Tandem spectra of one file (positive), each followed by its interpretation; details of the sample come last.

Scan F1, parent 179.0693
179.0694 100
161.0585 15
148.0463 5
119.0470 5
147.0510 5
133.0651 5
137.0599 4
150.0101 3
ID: Ion C10H11O3+, likely [M+H]+ of C10H10O3; structure open. RT 3.2 min.
Structure candidates for C10H10O3 [M+H]+, most likely first: 0.21 4-Methoxycinnamic acid, COc1ccc(C=CC(=O)O)cc1; 0.04 Coniferyl aldehyde, COc1cc(C=CC=O)ccc1O; 0.04 3-(2-hydroxy-3-methoxyphenyl)prop-2-enal, COc1cccc(C=CC=O)c1O; 0.71 not listed

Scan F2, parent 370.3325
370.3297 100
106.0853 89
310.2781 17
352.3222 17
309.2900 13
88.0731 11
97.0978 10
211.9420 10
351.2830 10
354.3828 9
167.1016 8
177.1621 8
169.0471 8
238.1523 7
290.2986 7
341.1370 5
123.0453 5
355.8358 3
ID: Ion formula C22H44NO3+; adduct and structure open. RT 6.8 min.

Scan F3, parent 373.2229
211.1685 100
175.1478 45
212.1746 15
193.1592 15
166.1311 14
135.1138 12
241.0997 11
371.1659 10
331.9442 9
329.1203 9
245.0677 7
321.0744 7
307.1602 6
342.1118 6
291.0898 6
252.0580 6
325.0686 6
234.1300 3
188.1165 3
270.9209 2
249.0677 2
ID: Ion C19H33O7+, likely [M+H]+ of C19H32O7; structure open. RT 3.3 min.

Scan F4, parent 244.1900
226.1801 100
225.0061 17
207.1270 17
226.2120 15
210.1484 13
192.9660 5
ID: Ion formula C13H26NO3+; adduct and structure open. RT 4.2 min.

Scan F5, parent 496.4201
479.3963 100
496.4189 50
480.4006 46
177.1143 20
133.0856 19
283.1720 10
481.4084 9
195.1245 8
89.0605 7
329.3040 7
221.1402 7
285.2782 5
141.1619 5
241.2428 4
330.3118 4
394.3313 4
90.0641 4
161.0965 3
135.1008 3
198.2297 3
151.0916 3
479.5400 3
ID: Ion formula C26H58NO7+; adduct and structure open. Likely class: Organooxygen compounds. RT 7.2 min.

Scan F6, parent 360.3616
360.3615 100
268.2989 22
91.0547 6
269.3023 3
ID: [M]+ of C25H46N: Cetalkonium, CCCCCCCCCCCCCCCC[N+](C)(C)Cc1ccccc1, or an isomer much like it. Likely class: Benzene and substituted derivatives. RT 6.6 min.
Structure candidates for C25H46N [M]+, most likely first: 0.97 Cetalkonium, CCCCCCCCCCCCCCCC[N+](C)(C)Cc1ccccc1; 0.03 not listed

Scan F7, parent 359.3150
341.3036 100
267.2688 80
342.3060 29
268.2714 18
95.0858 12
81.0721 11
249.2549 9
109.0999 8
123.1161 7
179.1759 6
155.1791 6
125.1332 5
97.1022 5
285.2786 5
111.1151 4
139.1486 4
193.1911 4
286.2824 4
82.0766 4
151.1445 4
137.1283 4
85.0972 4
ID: Ion formula C21H43O4+; adduct and structure open. Likely class: Glycerolipids. RT 7.7 min.

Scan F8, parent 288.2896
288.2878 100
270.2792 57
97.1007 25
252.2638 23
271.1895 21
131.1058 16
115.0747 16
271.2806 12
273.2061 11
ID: Ion formula C17H38NO2+; adduct and structure open. RT 5.4 min.

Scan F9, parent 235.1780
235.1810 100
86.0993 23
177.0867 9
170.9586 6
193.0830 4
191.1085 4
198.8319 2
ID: Unassigned. RT 3.5 min.

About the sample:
Source: Homo sapiens
Mass spectrometer: maXis
Preparation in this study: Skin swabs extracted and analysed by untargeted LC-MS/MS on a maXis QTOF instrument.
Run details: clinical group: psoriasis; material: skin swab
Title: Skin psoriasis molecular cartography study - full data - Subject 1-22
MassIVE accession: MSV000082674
